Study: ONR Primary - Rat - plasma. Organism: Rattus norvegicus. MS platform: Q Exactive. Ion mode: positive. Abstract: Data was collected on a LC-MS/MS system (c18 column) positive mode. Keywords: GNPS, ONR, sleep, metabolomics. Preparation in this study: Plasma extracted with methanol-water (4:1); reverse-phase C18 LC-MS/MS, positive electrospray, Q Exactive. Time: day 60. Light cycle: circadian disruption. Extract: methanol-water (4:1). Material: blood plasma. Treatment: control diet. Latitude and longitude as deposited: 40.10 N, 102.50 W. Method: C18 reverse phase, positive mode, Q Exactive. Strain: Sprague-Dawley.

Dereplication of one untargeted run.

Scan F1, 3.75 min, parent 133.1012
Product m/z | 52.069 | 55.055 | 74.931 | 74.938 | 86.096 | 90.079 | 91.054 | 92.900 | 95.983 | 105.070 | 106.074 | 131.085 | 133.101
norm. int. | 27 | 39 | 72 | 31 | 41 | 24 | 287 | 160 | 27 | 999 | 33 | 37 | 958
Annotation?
Ion formula C10H13+; adduct and structure open.
Annotated peaks: m/z 133.101 C10H13+ precursor | m/z 105.070 C8H9+ loss of C2H4 | m/z 91.054 C7H7+ loss of C3H6

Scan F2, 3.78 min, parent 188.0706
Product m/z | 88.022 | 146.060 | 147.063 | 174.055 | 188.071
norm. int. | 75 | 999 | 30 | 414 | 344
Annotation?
Ion formula C11H10NO2+; adduct and structure open.
Annotated peaks: m/z 188.071 C11H10NO2+ precursor | m/z 174.055 C10H8NO2+ loss of CH2 | m/z 146.060 C9H8NO+ loss of C2H2O

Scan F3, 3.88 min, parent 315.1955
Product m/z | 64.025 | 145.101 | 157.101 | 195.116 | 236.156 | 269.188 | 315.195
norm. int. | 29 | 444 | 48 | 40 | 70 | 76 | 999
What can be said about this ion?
Ion formula C20H27O3+; adduct and structure open.
Annotated peaks: m/z 315.195 C20H27O3+ precursor | m/z 236.156 C18H20+• | m/z 195.116 C15H15+ | m/z 157.101 C12H13+ | m/z 145.101 C11H13+

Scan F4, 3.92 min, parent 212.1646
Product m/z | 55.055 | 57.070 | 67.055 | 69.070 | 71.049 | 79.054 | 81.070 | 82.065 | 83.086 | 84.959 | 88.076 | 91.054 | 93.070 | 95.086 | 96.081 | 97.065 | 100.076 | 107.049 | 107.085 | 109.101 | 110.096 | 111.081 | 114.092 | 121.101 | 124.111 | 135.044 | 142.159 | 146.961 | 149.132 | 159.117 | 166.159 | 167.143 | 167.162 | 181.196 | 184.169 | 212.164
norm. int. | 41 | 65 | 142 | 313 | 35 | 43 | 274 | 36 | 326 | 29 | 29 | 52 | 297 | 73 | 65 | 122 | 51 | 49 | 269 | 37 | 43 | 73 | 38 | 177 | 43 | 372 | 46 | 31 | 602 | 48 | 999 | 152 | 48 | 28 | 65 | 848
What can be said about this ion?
Ion formula C12H22NO2+; adduct and structure open.
Annotated peaks: m/z 212.164 C12H22NO2+ precursor | m/z 184.169 C11H22NO+ loss of CO | m/z 167.143 C11H19O+ loss of CH3NO | m/z 166.159 C11H20N+ loss of CH2O2 | m/z 159.117 C12H15+ loss of 2 H2O + NH3 | m/z 149.132 C11H17+ loss of CH5NO2 | m/z 142.159 C9H20N+ loss of C3H2O2 | m/z 124.111 C8H14N+ loss of C4H8O2 | m/z 121.101 C9H13+ loss of C3H9NO2 | m/z 111.081 C7H11O+ | m/z 110.096 C7H12N+ | m/z 107.085 C8H11+ | m/z 107.049 C7H7O+ | m/z 100.076 C5H10NO+ | m/z 97.065 C6H9O+ | m/z 96.081 C6H10N+ | m/z 95.086 C7H11+ | m/z 93.070 C7H9+ | m/z 91.054 C7H7+ | m/z 83.086 C6H11+ | m/z 81.070 C6H9+ | m/z 79.054 C6H7+ | m/z 69.070 C5H9+ | m/z 67.055 C5H7+ | m/z 57.070 C4H9+ | m/z 55.055 C4H7+

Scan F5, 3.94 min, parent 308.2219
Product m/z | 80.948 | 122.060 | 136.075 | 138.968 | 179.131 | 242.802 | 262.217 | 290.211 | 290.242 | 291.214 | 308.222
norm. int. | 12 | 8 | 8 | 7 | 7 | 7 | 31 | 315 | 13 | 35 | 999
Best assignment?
Likely formula C18H29NO3 ([M+H]+, ion C18H30NO3+).
Annotated peaks: m/z 308.222 C18H30NO3+ precursor | m/z 290.211 C18H28NO2+ loss of H2O | m/z 262.217 C17H28NO+ loss of CH2O2
Structure candidates for C18H29NO3 [M+H]+, most likely first: 0.06 1-hydroxy-12-(5-hydroxy-6-methylpyridin-2-yl)dodecan-6-one, Cc1nc(CCCCCCC(=O)CCCCCO)ccc1O | 0.04 12-(4-hydroxyanilino)dodecanoic acid, O=C(O)CCCCCCCCCCCNc1ccc(O)cc1 | 0.03 O=C(O)CC1(CN2CC3(CCCCC3)CC2=O)CCCCC1 | 0.87 something else

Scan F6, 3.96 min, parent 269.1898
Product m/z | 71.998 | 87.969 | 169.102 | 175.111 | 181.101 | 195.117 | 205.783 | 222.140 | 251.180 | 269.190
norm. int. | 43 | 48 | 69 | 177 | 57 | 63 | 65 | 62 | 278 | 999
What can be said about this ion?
Ion formula C19H25O+; adduct and structure open.
Annotated peaks: m/z 269.190 C19H25O+ precursor | m/z 251.180 C19H23+ loss of H2O | m/z 222.140 C17H18+• | m/z 195.117 C15H15+ loss of C4H10O | m/z 181.101 C14H13+ loss of C5H12O | m/z 175.111 C12H15O+ loss of C7H10 | m/z 169.102 C13H13+

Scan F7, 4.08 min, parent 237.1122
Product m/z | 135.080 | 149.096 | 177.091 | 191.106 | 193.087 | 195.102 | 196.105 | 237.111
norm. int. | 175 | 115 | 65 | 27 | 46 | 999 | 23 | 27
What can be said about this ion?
Likely formula C13H16O4 ([M+H]+, ion C13H17O4+).
Annotated peaks: m/z 237.111 C13H17O4+ precursor | m/z 195.102 C11H15O3+ loss of C2H2O | m/z 193.087 C11H13O3+ loss of C2H4O | m/z 177.091 C11H13O2+ loss of C2H4O2 | m/z 149.096 C10H13O+ loss of C3H4O3 | m/z 135.080 C9H11O+

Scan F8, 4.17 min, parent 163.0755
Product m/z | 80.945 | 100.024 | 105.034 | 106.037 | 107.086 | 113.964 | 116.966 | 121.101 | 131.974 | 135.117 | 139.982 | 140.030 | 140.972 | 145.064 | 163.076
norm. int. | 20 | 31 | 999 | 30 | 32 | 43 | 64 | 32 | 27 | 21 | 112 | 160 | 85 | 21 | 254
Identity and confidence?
Ion formula C10H11O2+; adduct and structure open.
Annotated peaks: m/z 163.076 C10H11O2+ precursor | m/z 105.034 C7H5O+ loss of C3H6O
Structure candidates, most likely first: 0.05 3-hydroxypropyl benzoate, O=C(OCCCO)c1ccccc1 as [M+H-H2O]+ | 0.05 Benzoylacetone, CC(=O)CC(=O)c1ccccc1 as [M+H]+ | 0.04 Allyl benzoate, C=CCOC(=O)c1ccccc1 as [M+H]+ | 0.86 something else

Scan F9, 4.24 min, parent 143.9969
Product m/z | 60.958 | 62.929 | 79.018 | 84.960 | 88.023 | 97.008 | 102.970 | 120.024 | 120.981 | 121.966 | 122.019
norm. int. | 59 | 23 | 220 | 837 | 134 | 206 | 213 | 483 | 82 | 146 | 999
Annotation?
No annotation.

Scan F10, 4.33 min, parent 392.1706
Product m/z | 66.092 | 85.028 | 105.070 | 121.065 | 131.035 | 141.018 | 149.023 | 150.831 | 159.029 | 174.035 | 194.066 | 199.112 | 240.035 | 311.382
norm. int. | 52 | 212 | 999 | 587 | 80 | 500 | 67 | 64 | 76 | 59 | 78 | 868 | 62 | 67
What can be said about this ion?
Likely formula C20H22O7 ([M+NH4]+, ion C20H26NO7+).
Annotated peaks: m/z 199.112 C14H15O+ | m/z 194.066 C6H12NO6+ | m/z 159.029 C6H7O5+ | m/z 149.023 C8H5O3+ | m/z 141.018 C6H5O4+ | m/z 131.035 C5H7O4+ | m/z 121.065 C8H9O+ | m/z 105.070 C8H9+ | m/z 85.028 C4H5O2+
Structure candidates for C20H22O7 [M+NH4]+, most likely first: 0.07 O=C(O)C1OC(Oc2ccc(CCc3ccccc3)cc2)C(O)C(O)C1O (in silico) | 0.06 O=C(O)C1OC(Oc2ccccc2CCc2ccccc2)C(O)C(O)C1O (in silico) | 0.87 something else

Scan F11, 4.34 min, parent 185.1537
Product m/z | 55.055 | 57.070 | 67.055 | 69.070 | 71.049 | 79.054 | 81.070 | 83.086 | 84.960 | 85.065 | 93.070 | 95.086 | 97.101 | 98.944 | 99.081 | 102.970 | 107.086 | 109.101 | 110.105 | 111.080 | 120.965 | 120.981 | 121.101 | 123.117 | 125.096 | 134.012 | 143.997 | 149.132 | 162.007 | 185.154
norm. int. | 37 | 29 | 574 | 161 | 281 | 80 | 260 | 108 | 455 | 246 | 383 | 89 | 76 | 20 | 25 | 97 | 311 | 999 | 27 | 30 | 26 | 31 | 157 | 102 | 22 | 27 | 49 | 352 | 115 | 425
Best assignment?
Ion formula C11H21O2+; adduct and structure open.
Annotated peaks: m/z 185.154 C11H21O2+ precursor | m/z 149.132 C11H17+ loss of 2 H2O | m/z 123.117 C9H15+ loss of C2H6O2 | m/z 121.101 C9H13+ loss of C2H8O2 | m/z 109.101 C8H13+ loss of C3H8O2 | m/z 107.086 C8H11+ loss of C3H10O2 | m/z 97.101 C7H13+ loss of C4H8O2 | m/z 95.086 C7H11+ loss of C4H10O2 | m/z 93.070 C7H9+ loss of C4H12O2 | m/z 85.065 C5H9O+ | m/z 83.086 C6H11+ | m/z 81.070 C6H9+ | m/z 79.054 C6H7+ | m/z 71.049 C4H7O+ | m/z 69.070 C5H9+ | m/z 67.055 C5H7+
Structure candidates, most likely first: 0.11 undecane-2,10-dione, CC(=O)CCCCCCCC(C)=O as [M+H]+ | 0.04 4,6-dihydroxy-9-methyldecan-2-one, CC(=O)CC(O)CC(O)CCC(C)C as [M+H-H2O]+ | 0.85 something else

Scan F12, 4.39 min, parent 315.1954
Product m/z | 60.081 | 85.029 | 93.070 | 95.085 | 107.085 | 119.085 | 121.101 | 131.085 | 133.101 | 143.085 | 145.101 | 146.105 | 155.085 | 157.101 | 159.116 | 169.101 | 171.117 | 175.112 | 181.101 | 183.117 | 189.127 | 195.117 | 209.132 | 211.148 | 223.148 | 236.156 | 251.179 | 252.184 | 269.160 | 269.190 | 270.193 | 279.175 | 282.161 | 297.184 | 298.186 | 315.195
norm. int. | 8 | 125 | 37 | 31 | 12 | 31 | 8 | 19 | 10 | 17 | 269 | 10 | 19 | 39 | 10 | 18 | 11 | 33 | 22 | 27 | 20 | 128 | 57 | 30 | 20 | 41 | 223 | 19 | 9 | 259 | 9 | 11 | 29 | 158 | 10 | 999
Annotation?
Ion formula C20H27O3+; adduct and structure open. Class: Prenol lipids.
Annotated peaks: m/z 315.195 C20H27O3+ precursor | m/z 297.184 C20H25O2+ loss of H2O | m/z 282.161 C19H22O2+• | m/z 279.175 C20H23O+ loss of 2 H2O | m/z 269.190 C19H25O+ loss of CH2O2 | m/z 251.179 C19H23+ loss of CH2O2 + H2O | m/z 236.156 C18H20+• | m/z 223.148 C17H19+ loss of C3H8O3 | m/z 211.148 C16H19+ | m/z 209.132 C16H17+ | m/z 195.117 C15H15+ | m/z 189.127 C13H17O+ | m/z 183.117 C14H15+ | m/z 181.101 C14H13+ | m/z 175.112 C12H15O+ | m/z 171.117 C13H15+ | m/z 169.101 C13H13+ | m/z 157.101 C12H13+ | m/z 155.085 C12H11+ | m/z 145.101 C11H13+ | m/z 143.085 C11H11+ | m/z 131.085 C10H11+ | m/z 119.085 C9H11+ | m/z 107.085 C8H11+ | m/z 95.085 C7H11+ | m/z 93.070 C7H9+ | m/z 85.029 C4H5O2+

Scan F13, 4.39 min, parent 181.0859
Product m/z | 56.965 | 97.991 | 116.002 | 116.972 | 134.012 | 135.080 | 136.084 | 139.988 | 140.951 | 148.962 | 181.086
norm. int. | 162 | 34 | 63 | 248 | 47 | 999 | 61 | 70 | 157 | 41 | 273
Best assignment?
Likely formula C10H12O3 ([M+H]+, ion C10H13O3+).
Annotated peaks: m/z 181.086 C10H13O3+ precursor | m/z 135.080 C9H11O+ loss of CH2O2

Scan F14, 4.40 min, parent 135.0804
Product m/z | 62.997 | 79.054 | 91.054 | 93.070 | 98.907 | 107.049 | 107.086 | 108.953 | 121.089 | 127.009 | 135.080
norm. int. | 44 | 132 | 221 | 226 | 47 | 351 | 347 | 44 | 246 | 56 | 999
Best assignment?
Ion formula C9H11O+; adduct and structure open.
Annotated peaks: m/z 135.080 C9H11O+ precursor | m/z 107.086 C8H11+ loss of CO | m/z 107.049 C7H7O+ loss of C2H4 | m/z 93.070 C7H9+ loss of C2H2O | m/z 91.054 C7H7+ loss of C2H4O | m/z 79.054 C6H7+ loss of C3H4O

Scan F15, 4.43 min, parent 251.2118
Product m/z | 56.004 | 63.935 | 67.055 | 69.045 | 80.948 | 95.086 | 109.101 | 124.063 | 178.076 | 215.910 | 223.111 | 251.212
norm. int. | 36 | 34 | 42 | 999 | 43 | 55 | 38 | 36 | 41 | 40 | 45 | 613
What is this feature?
Likely formula C15H26N2O ([M+H]+, ion C15H27N2O+).
Annotated peaks: m/z 251.212 C15H27N2O+ precursor | m/z 95.086 C7H11+ | m/z 69.045 C3H5N2+ | m/z 67.055 C5H7+
Structure candidates for C15H26N2O [M+H]+, most likely first: 0.46 2-imidazol-1-ylcyclododecan-1-ol, OC1CCCCCCCCCCC1n1ccnc1 | 0.10 2-pyrazol-1-ylcyclododecan-1-ol, OC1CCCCCCCCCCC1n1cccn1 | 0.03 1-imidazol-1-yldodecan-1-one, CCCCCCCCCCCC(=O)n1ccnc1 | 0.41 something else

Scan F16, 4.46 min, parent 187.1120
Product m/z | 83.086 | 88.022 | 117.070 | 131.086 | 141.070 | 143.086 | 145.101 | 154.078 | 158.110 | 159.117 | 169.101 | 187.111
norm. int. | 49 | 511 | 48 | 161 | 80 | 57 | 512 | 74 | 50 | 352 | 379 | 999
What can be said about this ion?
Ion formula C13H15O+; adduct and structure open.
Annotated peaks: m/z 187.111 C13H15O+ precursor | m/z 169.101 C13H13+ loss of H2O | m/z 159.117 C12H15+ loss of CO | m/z 154.078 C12H10+• | m/z 145.101 C11H13+ loss of C2H2O | m/z 143.086 C11H11+ loss of C2H4O | m/z 141.070 C11H9+ loss of C2H6O | m/z 131.086 C10H11+ loss of C3H4O | m/z 117.070 C9H9+ loss of C4H6O | m/z 83.086 C6H11+

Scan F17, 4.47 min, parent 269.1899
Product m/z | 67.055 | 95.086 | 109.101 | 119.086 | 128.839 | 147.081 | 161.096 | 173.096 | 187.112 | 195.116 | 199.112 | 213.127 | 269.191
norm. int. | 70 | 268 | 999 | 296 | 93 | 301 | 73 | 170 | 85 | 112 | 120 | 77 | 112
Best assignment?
Ion formula C19H25O+; adduct and structure open.
Annotated peaks: m/z 269.191 C19H25O+ precursor | m/z 213.127 C15H17O+ loss of C4H8 | m/z 199.112 C14H15O+ loss of C5H10 | m/z 195.116 C15H15+ loss of C4H10O | m/z 187.112 C13H15O+ loss of C6H10 | m/z 173.096 C12H13O+ loss of C7H12 | m/z 161.096 C11H13O+ | m/z 147.081 C10H11O+ | m/z 119.086 C9H11+ | m/z 109.101 C8H13+ | m/z 95.086 C7H11+ | m/z 67.055 C5H7+

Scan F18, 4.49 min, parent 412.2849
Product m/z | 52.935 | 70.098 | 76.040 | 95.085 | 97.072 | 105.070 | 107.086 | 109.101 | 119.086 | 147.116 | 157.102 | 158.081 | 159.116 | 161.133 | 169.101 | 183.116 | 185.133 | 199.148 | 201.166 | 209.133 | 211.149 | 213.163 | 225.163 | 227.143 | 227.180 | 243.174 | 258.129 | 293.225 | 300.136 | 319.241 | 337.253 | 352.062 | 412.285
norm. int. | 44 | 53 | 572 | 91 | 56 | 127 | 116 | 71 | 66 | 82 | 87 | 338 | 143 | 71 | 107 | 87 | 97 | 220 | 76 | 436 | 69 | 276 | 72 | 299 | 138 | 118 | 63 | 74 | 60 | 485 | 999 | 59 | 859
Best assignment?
Ion formula C26H38NO3+; adduct and structure open. Class: Steroids and steroid derivatives.
Annotated peaks: m/z 412.285 C26H38NO3+ precursor | m/z 337.253 C24H33O+ loss of C2H5NO2 | m/z 319.241 C24H31+ loss of C2H7NO3 | m/z 293.225 C22H29+ | m/z 243.174 C17H23O+ | m/z 227.180 C17H23+ | m/z 227.143 C16H19O+ | m/z 225.163 C17H21+ | m/z 213.163 C16H21+ | m/z 209.133 C16H17+ | m/z 199.148 C15H19+ | m/z 185.133 C14H17+ | m/z 183.116 C14H15+ | m/z 169.101 C13H13+ | m/z 161.133 C12H17+ | m/z 159.116 C12H15+ | m/z 158.081 C7H12NO3+ | m/z 157.102 C12H13+ | m/z 147.116 C11H15+ | m/z 119.086 C9H11+ | m/z 109.101 C8H13+ | m/z 107.086 C8H11+ | m/z 105.070 C8H9+ | m/z 95.085 C7H11+ | m/z 76.040 C2H6NO2+
